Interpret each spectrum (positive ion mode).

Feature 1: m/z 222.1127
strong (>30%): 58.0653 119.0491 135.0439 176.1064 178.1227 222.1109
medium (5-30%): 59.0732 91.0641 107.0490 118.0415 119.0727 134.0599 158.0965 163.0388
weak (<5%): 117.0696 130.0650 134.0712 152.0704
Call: No annotation. RT = 2.6 min

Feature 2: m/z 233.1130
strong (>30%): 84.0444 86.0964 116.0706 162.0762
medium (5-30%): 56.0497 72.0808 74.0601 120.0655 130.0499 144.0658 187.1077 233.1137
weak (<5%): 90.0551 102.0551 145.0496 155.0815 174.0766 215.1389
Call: Likely formula C9H16N2O5 ([M+H]+, ion C9H17N2O5+). Likely class: Carboxylic acids and derivatives. (p = 0.98). RT = 1.1 min.
Peak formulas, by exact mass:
m/z 233.1137 C9H17N2O5+ (precursor)
m/z 187.1077 C8H15N2O3+ (loss of CH2O2)
m/z 162.0762 C6H12NO4+ (loss of C3H5NO)
m/z 155.0815 C7H11N2O2+ (loss of C2H6O3)
m/z 144.0658 C6H10NO3+ (loss of C3H7NO2)
m/z 130.0499 C5H8NO3+
m/z 120.0655 C4H10NO3+
m/z 116.0706 C5H10NO2+
m/z 102.0551 C4H8NO2+
m/z 86.0964 C5H12N+
m/z 84.0444 C4H6NO+
m/z 74.0601 C3H8NO+
m/z 72.0808 C4H10N+
m/z 56.0497 C3H6N+

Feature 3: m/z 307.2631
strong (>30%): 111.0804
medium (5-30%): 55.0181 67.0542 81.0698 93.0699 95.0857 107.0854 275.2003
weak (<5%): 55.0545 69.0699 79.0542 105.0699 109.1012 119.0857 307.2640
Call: The ion is C20H35O2+. (p = 1.00). RT = 6.1 min.
Peak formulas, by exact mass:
m/z 307.2640 C20H35O2+ (precursor)
m/z 111.0804 C7H11O+
m/z 107.0854 C8H11+
m/z 105.0699 C8H9+
m/z 95.0857 C7H11+
m/z 93.0699 C7H9+
m/z 81.0698 C6H9+
m/z 79.0542 C6H7+
m/z 69.0699 C5H9+
m/z 67.0542 C5H7+
m/z 55.0545 C4H7+
m/z 55.0181 C3H3O+

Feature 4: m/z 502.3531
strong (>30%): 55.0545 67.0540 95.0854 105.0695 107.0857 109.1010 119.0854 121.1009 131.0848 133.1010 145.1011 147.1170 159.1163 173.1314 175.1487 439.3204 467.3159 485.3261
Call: The ion is C30H48NO5+. (p = 1.00). RT = 6.0 min.
Peak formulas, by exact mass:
m/z 485.3261 C30H45O5+ (loss of NH3)
m/z 467.3159 C30H43O4+ (loss of H2O + NH3)
m/z 439.3204 C29H43O3+ (loss of CH5NO2)
m/z 175.1487 C13H19+
m/z 159.1163 C12H15+
m/z 147.1170 C11H15+
m/z 145.1011 C11H13+
m/z 133.1010 C10H13+
m/z 131.0848 C10H11+
m/z 121.1009 C9H13+
m/z 119.0854 C9H11+
m/z 109.1010 C8H13+
m/z 107.0857 C8H11+
m/z 105.0695 C8H9+
m/z 95.0854 C7H11+
m/z 67.0540 C5H7+
m/z 55.0545 C4H7+

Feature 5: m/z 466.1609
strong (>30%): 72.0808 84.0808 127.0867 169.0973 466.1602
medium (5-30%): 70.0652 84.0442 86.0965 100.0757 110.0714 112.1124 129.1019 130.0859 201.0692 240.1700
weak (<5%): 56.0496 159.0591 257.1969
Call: Formula C24H23N3O7 ([M+H]+), rings plus double bonds: 15. No structure assigned. RT = 3.3 min.
Peak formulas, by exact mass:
m/z 466.1602 C24H24N3O7+ (precursor)
m/z 201.0692 C16H9+
m/z 169.0973 C8H13N2O2+
m/z 130.0859 C6H12NO2+
m/z 129.1019 C6H13N2O+
m/z 127.0867 C6H11N2O+
m/z 112.1124 C7H14N+
m/z 110.0714 C5H8N3+
m/z 100.0757 C5H10NO+
m/z 86.0965 C5H12N+
m/z 84.0808 C5H10N+
m/z 84.0442 C4H6NO+
m/z 72.0808 C4H10N+
m/z 70.0652 C4H8N+
m/z 56.0496 C3H6N+

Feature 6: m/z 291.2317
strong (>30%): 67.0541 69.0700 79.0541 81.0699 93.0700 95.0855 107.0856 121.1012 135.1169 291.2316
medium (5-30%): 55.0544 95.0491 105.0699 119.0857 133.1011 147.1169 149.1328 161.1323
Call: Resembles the [M+H]+ spectrum of FA 18:4 ethyl ester (m/z 305.2475); the precursor differs by -CH2. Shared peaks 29, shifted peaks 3. Ion C19H31O2+, neutral C19H30O2. Likely change: one CH2 fewer (demethylated form or lower homolog). The formula is firmer than the structure. RT = 6.3 min.
Peak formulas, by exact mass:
m/z 291.2316 C19H31O2+ (precursor)
m/z 161.1323 C12H17+
m/z 149.1328 C11H17+
m/z 147.1169 C11H15+
m/z 135.1169 C10H15+
m/z 133.1011 C10H13+
m/z 121.1012 C9H13+
m/z 119.0857 C9H11+
m/z 107.0856 C8H11+
m/z 105.0699 C8H9+
m/z 95.0855 C7H11+
m/z 93.0700 C7H9+
m/z 81.0699 C6H9+
m/z 79.0541 C6H7+
m/z 69.0700 C5H9+
m/z 67.0541 C5H7+
m/z 55.0544 C4H7+

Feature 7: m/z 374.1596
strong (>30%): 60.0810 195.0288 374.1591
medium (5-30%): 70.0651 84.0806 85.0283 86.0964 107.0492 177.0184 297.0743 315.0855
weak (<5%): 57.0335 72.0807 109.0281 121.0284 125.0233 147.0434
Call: Best ion formula, uncertain: C20H24NO6+. (p = 0.62). RT = 3.8 min.
Peak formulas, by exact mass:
m/z 374.1591 C20H24NO6+ (precursor)
m/z 315.0855 C17H15O6+ (loss of C3H9N)
m/z 195.0288 C9H7O5+
m/z 177.0184 C9H5O4+
m/z 107.0492 C7H7O+
m/z 86.0964 C5H12N+
m/z 85.0283 C4H5O2+
m/z 84.0806 C5H10N+
m/z 72.0807 C4H10N+
m/z 70.0651 C4H8N+
m/z 60.0810 C3H10N+
m/z 57.0335 C3H5O+

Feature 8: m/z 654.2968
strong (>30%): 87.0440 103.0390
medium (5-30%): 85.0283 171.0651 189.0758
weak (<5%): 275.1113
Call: Best ion formula, uncertain: C28H48NO16+. (p = 0.50). RT = 5.2 min.
Peak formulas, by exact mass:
m/z 189.0758 C8H13O5+
m/z 171.0651 C8H11O4+
m/z 103.0390 C4H7O3+
m/z 87.0440 C4H7O2+
m/z 85.0283 C4H5O2+

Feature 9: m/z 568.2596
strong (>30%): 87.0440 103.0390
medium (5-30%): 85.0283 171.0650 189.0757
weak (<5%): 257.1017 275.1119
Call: Likely formula C24H38O14 ([M+NH4]+, ion C24H42NO14+). Likely class: Carboxylic acids and derivatives. (p = 0.96). RT = 5.0 min.
Peak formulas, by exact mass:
m/z 189.0757 C8H13O5+
m/z 171.0650 C8H11O4+
m/z 103.0390 C4H7O3+
m/z 87.0440 C4H7O2+
m/z 85.0283 C4H5O2+

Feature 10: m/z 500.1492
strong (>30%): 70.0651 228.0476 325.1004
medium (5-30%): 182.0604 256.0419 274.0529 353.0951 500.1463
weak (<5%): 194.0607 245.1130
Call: No annotation. RT = 4.9 min

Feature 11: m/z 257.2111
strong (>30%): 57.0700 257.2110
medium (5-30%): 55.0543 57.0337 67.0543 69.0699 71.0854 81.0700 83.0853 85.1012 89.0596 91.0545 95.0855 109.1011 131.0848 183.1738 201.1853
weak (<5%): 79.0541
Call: The ion is C15H29O3+. Likely class: Glycerolipids. (p = 1.00). RT = 6.6 min.
Peak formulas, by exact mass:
m/z 257.2110 C15H29O3+ (precursor)
m/z 201.1853 C12H25O2+ (loss of C3H4O)
m/z 183.1738 C12H23O+ (loss of C3H6O2)
m/z 131.0848 C10H11+
m/z 109.1011 C8H13+
m/z 95.0855 C7H11+
m/z 91.0545 C7H7+
m/z 85.1012 C6H13+
m/z 83.0853 C6H11+
m/z 81.0700 C6H9+
m/z 79.0541 C6H7+
m/z 71.0854 C5H11+
m/z 69.0699 C5H9+
m/z 67.0543 C5H7+
m/z 57.0700 C4H9+
m/z 57.0337 C3H5O+
m/z 55.0543 C4H7+

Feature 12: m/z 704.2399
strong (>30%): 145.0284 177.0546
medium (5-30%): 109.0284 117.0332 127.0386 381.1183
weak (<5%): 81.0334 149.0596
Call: Likely formula C30H38O18 ([M+NH4]+, ion C30H42NO18+). Likely class: Carboxylic acids and derivatives. (p = 0.99). RT = 4.9 min.
Peak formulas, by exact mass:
m/z 381.1183 C18H21O9+
m/z 177.0546 C10H9O3+
m/z 145.0284 C9H5O2+
m/z 127.0386 C6H7O3+
m/z 117.0332 C8H5O+
m/z 109.0284 C6H5O2+
Ranked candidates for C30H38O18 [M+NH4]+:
COc1cc(C=CC(=O)OCC2OC(COC(C)=O)(OC3OC(COC(C)=O)C(OC(C)=O)C(O)C3OC(C)=O)C(O)C2O)ccc1O (8%)
COc1cc(C=CC(=O)OC2C(O)C(CO)OC2(COC(C)=O)OC2OC(COC(C)=O)C(O)C(OC(C)=O)C2OC(C)=O)ccc1O (6%)
COc1cc(C=CC(=O)OC2C(O)C(CO)OC2(COC(C)=O)OC2OC(COC(C)=O)C(OC(C)=O)C(OC(C)=O)C2O)ccc1O (in silico) (4%)
not listed (82%)

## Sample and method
Source: Mus musculus
Acquired on: Q Exactive
Extract: 70% methanol
Genotype: Baat knockout
Material: feces
Dataset: BAAT knockout mouse metabolome
